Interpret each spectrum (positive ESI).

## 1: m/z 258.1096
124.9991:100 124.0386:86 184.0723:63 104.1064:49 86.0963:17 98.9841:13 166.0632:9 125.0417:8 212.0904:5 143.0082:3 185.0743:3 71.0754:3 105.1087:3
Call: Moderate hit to Glycero-3-phosphocholine, C[N+](C)(C)CCOP(=O)([O-])OCC(O)CO; C8H20NO6P as [M+H]+. The formula is firmer than the structure. Eluted at 17 s.
Peak assignments: 86.0963 C5H12N+ | 98.9841 H4O4P+ | 104.1064 C5H14NO+ | 124.9991 C2H6O4P+ | 184.0723 C5H15NO4P+ (loss of C3H6O2)

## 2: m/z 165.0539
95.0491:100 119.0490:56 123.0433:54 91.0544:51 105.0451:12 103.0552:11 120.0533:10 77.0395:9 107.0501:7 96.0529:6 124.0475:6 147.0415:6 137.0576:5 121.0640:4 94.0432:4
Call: Composition C9H9O3+; not identified further. Estimated probability 1.00. Eluted at 20 s.
Peak assignments: 91.0544 C7H7+ (loss of C2H2O3) | 95.0491 C6H7O+ (loss of C3H2O2) | 119.0490 C8H7O+ (loss of CH2O2) | 121.0640 C8H9O+ (loss of CO2) | 123.0433 C7H7O2+ (loss of C2H2O)

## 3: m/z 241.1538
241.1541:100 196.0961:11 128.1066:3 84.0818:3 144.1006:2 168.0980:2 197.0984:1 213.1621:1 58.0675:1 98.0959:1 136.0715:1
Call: Composition C12H21N2O3+; not identified further. Estimated probability 0.95. Eluted at 25 s.
Peak assignments: 98.0959 C6H12N+ | 128.1066 C7H14NO+ | 144.1006 C7H14NO2+ (loss of C5H7NO) | 196.0961 C10H14NO3+ (loss of C2H7N) | 241.1541 C12H21N2O3+ precursor

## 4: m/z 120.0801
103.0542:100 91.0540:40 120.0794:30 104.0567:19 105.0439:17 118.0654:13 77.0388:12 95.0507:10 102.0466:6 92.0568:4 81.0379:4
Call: Composition C8H10N+; not identified further. Estimated probability 1.00. Eluted at 31 s.
Peak assignments: 77.0388 C6H5+ (loss of C2H5N) | 91.0540 C7H7+ (loss of CH3N) | 103.0542 C8H7+ (loss of NH3) | 120.0794 C8H10N+ precursor

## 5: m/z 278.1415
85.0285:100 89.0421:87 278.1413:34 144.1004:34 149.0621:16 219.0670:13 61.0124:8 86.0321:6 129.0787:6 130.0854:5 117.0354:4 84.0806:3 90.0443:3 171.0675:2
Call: Composition C12H24NO4S+; not identified further. Class: Fatty Acyls. Estimated probability 0.97. Eluted at 94 s.
Peak assignments: 85.0285 C4H5O2+ | 89.0421 C4H9S+ | 117.0354 C5H9OS+ | 130.0854 C6H12NO2+ | 144.1004 C7H14NO2+ | 149.0621 C6H13O2S+ | 219.0670 C9H15O4S+ (loss of C3H9N) | 278.1413 C12H24NO4S+ precursor

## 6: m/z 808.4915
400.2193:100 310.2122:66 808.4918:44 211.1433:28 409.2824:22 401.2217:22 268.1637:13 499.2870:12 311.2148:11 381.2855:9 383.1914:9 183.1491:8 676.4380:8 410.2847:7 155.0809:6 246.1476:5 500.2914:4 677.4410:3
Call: Unknown. Eluted at 249 s.

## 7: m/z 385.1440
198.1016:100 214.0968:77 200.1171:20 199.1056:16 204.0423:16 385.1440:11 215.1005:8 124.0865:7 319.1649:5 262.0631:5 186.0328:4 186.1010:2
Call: C18H21N6O2S+; most likely C18H20N6O2S as [M+H]+. No structure assigned. Class: Benzene and substituted derivatives. Estimated probability 0.97. Eluted at 297 s.
Peak assignments: 124.0865 C6H10N3+ | 200.1171 C12H14N3+ | 214.0968 C12H12N3O+ | 262.0631 C12H12N3O2S+ | 319.1649 C18H19N6+ (loss of H2O2S) | 385.1440 C18H21N6O2S+ precursor
Ranked candidates for C18H20N6O2S [M+H]+: Cc1cc(C)nc(Nc2ccc(S(=O)(=O)Nc3nc(C)cc(C)n3)cc2)n1 (in silico): 0.23 | not listed: 0.77

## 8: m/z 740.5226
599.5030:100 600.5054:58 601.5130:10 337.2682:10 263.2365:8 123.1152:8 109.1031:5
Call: Level 3: PE 36:4 | C41H74NO8P | [M+H]+. Eluted at 374 s.
Peak assignments: 263.2365 C18H31O+ | 599.5030 C39H67O4+ | 600.5054 C35H71NO4P+ | 601.5130 C39H69O4+

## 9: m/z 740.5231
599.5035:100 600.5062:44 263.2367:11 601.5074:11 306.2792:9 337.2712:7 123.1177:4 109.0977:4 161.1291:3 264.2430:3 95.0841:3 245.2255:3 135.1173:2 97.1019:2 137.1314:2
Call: [M+H]+ of PE 36:4, C41H74NO8P (rule-based lipid annotation). Eluted at 396 s.
Peak assignments: 263.2367 C18H31O+ | 306.2792 C20H36NO+ | 337.2712 C21H37O3+ | 599.5035 C39H67O4+

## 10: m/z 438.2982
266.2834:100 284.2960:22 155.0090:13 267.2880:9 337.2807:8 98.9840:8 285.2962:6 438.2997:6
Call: C21H45NO6P+; most likely C21H44NO6P as [M+H]+. No structure assigned. Class: Glycerophospholipids. Estimated probability 0.97. Eluted at 429 s.
Peak assignments: 98.9840 H4O4P+ | 155.0090 C3H8O5P+ | 266.2834 C18H36N+ | 438.2997 C21H45NO6P+ precursor

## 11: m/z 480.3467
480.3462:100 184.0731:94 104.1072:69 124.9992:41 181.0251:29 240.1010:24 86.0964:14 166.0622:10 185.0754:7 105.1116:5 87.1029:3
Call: Composition C24H51NO6P+; not identified further. Class: Glycerophospholipids. Estimated probability 1.00. Eluted at 432 s.
Peak assignments: 86.0964 C5H12N+ | 104.1072 C5H14NO+ | 124.9992 C2H6O4P+ | 166.0622 C5H13NO3P+ | 181.0251 C5H10O5P+ | 184.0731 C5H15NO4P+ | 480.3462 C24H51NO6P+ precursor

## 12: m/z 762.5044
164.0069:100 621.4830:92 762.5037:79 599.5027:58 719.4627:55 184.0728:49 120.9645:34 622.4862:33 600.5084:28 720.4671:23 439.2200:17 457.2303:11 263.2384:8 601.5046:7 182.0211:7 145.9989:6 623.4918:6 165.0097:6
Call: Composition C41H74NNaO8P+; not identified further. Class: Glycerophospholipids. Estimated probability 0.95. Eluted at 470 s.
Peak assignments: 145.9989 C4H5NO3P+ | 164.0069 C2H8NNaO4P+ | 599.5027 C39H67O4+ | 719.4627 C39H69NaO8P+ (loss of C2H5N) | 762.5037 C41H74NNaO8P+ precursor

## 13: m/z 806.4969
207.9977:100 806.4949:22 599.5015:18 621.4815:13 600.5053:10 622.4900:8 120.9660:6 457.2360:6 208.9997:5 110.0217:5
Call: C42H74NNaO10P+; most likely C42H74NO10P as [M+Na]+. No structure assigned. Class: Glycerophospholipids. Estimated probability 0.96. Eluted at 479 s.
Peak assignments: 110.0217 C3H5NNaO2+ | 207.9977 C3H8NNaO6P+ | 806.4949 C42H74NNaO10P+ precursor

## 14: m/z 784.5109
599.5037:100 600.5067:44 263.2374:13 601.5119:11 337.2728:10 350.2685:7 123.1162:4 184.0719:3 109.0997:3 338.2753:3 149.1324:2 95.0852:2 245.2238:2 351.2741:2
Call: PS 36:4, C42H74NO10P, [M+H]+; phosphatidylserine by its class-specific fragments. Eluted at 487 s.
Peak assignments: 263.2374 C18H31O+ | 337.2728 C21H37O3+ | 350.2685 C21H36NO3+ | 599.5037 C39H67O4+

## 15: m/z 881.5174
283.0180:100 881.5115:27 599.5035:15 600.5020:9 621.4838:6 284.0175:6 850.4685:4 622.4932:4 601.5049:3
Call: C45H79NaO13P+; most likely C45H79O13P as [M+Na]+. No structure assigned. Class: Glycerophospholipids. Estimated probability 0.99. Eluted at 497 s.
Peak assignments: 283.0180 C6H13NaO9P+ | 599.5035 C39H67O4+ | 881.5115 C45H79NaO13P+ precursor

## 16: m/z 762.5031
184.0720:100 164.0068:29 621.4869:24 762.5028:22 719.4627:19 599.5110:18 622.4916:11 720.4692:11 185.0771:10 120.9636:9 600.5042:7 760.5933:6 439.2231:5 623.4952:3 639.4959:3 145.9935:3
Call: Composition C41H74NNaO8P+; not identified further. Class: Glycerophospholipids. Estimated probability 0.95. Eluted at 503 s.
Peak assignments: 164.0068 C2H8NNaO4P+ | 439.2231 C23H36O6P+ | 599.5110 C36H72O4P+ | 719.4627 C39H69NaO8P+ (loss of C2H5N) | 720.4692 C39H70NaO8P+• | 762.5028 C41H74NNaO8P+ precursor

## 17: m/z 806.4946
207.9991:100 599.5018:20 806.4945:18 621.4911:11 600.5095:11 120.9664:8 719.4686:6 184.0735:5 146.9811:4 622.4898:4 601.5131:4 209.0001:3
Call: C42H74NNaO10P+; most likely C42H74NO10P as [M+Na]+. No structure assigned. Class: Glycerophospholipids. Estimated probability 0.93. Eluted at 513 s.

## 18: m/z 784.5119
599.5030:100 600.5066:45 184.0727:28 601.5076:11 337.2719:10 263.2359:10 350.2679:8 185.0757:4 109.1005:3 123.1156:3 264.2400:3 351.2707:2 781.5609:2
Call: Lipid: PS 36:4 (C42H74NO10P, [M+H]+). Eluted at 517 s.
Peak assignments: 263.2359 C18H31O+ | 337.2719 C21H37O3+ | 350.2679 C21H36NO3+ | 599.5030 C39H67O4+

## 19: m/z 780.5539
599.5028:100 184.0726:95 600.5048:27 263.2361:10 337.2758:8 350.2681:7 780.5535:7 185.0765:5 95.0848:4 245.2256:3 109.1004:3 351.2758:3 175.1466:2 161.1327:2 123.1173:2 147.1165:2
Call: phosphatidylcholine; PC 36:5; C44H78NO8P; [M+H]+. Eluted at 519 s.
Peak assignments: 184.0726 C5H15NO4P+ | 263.2361 C18H31O+ | 350.2681 C21H36NO3+ | 599.5028 C39H67O4+ | 780.5535 C44H79NO8P+ precursor

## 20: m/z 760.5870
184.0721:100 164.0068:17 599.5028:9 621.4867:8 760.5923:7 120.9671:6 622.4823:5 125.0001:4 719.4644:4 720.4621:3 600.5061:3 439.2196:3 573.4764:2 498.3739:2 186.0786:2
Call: Lipid: PC 34:1 (C42H82NO8P, [M+H]+). Only the total of carbons and double bonds is known. Eluted at 520 s.
Peak assignments: 120.9671 C2H2O4P+ | 184.0721 C5H15NO4P+ | 599.5028 C39H67O4+ | 621.4867 C34H70O7P+

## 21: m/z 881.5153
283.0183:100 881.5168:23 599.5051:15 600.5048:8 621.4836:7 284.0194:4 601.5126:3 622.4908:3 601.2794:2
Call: C45H79NaO13P+; most likely C45H79O13P as [M+Na]+. No structure assigned. Class: Glycerophospholipids. Estimated probability 0.99. Eluted at 527 s.
Peak assignments: 283.0183 C6H13NaO9P+ | 881.5168 C45H79NaO13P+ precursor

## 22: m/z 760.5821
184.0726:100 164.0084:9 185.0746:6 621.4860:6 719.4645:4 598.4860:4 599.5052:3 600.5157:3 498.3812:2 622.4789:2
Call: Lipid: PC 34:1 (C42H82NO8P, [M+H]+). Eluted at 550 s.
Peak assignments: 184.0726 C5H15NO4P+ | 621.4860 C34H70O7P+

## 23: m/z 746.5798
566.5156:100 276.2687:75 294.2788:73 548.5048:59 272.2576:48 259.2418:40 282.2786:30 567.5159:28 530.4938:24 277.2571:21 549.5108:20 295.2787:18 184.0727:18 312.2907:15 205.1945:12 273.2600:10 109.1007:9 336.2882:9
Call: C41H80NO10+; most likely C41H79NO10 as [M+H]+. No structure assigned. Class: Sphingolipids. Estimated probability 0.98. Eluted at 561 s.
Peak assignments: 109.1007 C8H13+ | 184.0727 C9H12O4+• | 205.1945 C15H25+ | 259.2418 C19H31+ | 272.2576 C16H34NO2+ | 276.2687 C19H34N+ | 282.2786 C18H36NO+ | 294.2788 C19H36NO+ | 336.2882 C21H38NO2+ | 548.5048 C35H66NO3+ | 566.5156 C35H68NO4+

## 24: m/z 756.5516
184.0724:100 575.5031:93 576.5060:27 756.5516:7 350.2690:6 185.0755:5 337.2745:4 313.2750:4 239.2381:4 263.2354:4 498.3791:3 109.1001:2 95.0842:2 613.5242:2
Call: [M+H]+ of PC 34:3, C42H78NO8P (rule-based lipid annotation). Eluted at 571 s.
Peak assignments: 184.0724 C5H15NO4P+ | 350.2690 C21H36NO3+ | 575.5031 C37H67O4+ | 756.5516 C42H79NO8P+ precursor

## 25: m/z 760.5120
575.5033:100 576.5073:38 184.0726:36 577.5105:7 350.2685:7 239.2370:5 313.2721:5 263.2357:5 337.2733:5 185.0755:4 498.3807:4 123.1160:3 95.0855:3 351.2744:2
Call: Level 3: PS 34:2 | C40H74NO10P | [M+H]+. Eluted at 572 s.
Peak assignments: 239.2370 C16H31O+ | 263.2357 C18H31O+ | 313.2721 C19H37O3+ | 337.2733 C21H37O3+ | 350.2685 C21H36NO3+ | 575.5033 C37H67O4+

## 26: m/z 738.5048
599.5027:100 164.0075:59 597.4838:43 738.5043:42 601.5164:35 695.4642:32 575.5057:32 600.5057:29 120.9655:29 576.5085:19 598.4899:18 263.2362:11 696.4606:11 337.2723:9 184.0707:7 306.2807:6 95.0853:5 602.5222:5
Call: Composition C39H74NNaO8P+; not identified further. Class: Glycerophospholipids. Estimated probability 0.98. Eluted at 572 s.
Peak assignments: 95.0853 C7H11+ | 164.0075 C2H8NNaO4P+ | 263.2362 C18H31O+ | 337.2723 C21H37O3+ | 601.5164 C37H70NaO4+ | 738.5043 C39H74NNaO8P+ precursor

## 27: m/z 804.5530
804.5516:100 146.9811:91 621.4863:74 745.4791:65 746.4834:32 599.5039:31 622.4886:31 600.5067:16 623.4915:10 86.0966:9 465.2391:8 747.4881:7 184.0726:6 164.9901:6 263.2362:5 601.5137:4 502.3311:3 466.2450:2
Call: Composition C44H80NNaO8P+; not identified further. Class: Glycerophospholipids. Estimated probability 0.98. Eluted at 577 s.
Peak assignments: 86.0966 C5H12N+ | 146.9811 C2H5NaO4P+ | 263.2362 C18H31O+ | 465.2391 C25H38O6P+ | 745.4791 C41H71NaO8P+ (loss of C3H9N) | 804.5516 C44H80NNaO8P+ precursor

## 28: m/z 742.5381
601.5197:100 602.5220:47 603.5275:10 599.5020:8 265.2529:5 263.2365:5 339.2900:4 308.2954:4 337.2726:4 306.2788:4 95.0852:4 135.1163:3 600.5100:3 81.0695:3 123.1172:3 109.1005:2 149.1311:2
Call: Lipid: PE 36:3 (C41H76NO8P, [M+H]+). Sum composition; the individual chains are not resolved. Eluted at 579 s.
Peak assignments: 263.2365 C18H31O+ | 265.2529 C18H33O+ | 599.5020 C39H67O4+ | 601.5197 C39H69O4+

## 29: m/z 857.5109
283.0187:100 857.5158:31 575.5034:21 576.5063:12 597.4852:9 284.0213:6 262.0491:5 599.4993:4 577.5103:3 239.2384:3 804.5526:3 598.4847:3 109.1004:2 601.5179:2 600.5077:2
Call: C43H79NaO13P+; most likely C43H79O13P as [M+Na]+. No structure assigned. Class: Glycerophospholipids. Estimated probability 0.97. Eluted at 593 s.
Peak assignments: 575.5034 C37H67O4+ | 857.5158 C43H79NaO13P+ precursor

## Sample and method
Source given for the study: food metagenome
Mass spectrometer: maXis
Extract: ethanol
Method: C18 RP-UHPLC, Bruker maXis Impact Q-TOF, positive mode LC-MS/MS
Material: food and beverage
Project: Global Foodomics dataset 3500
Keywords: food
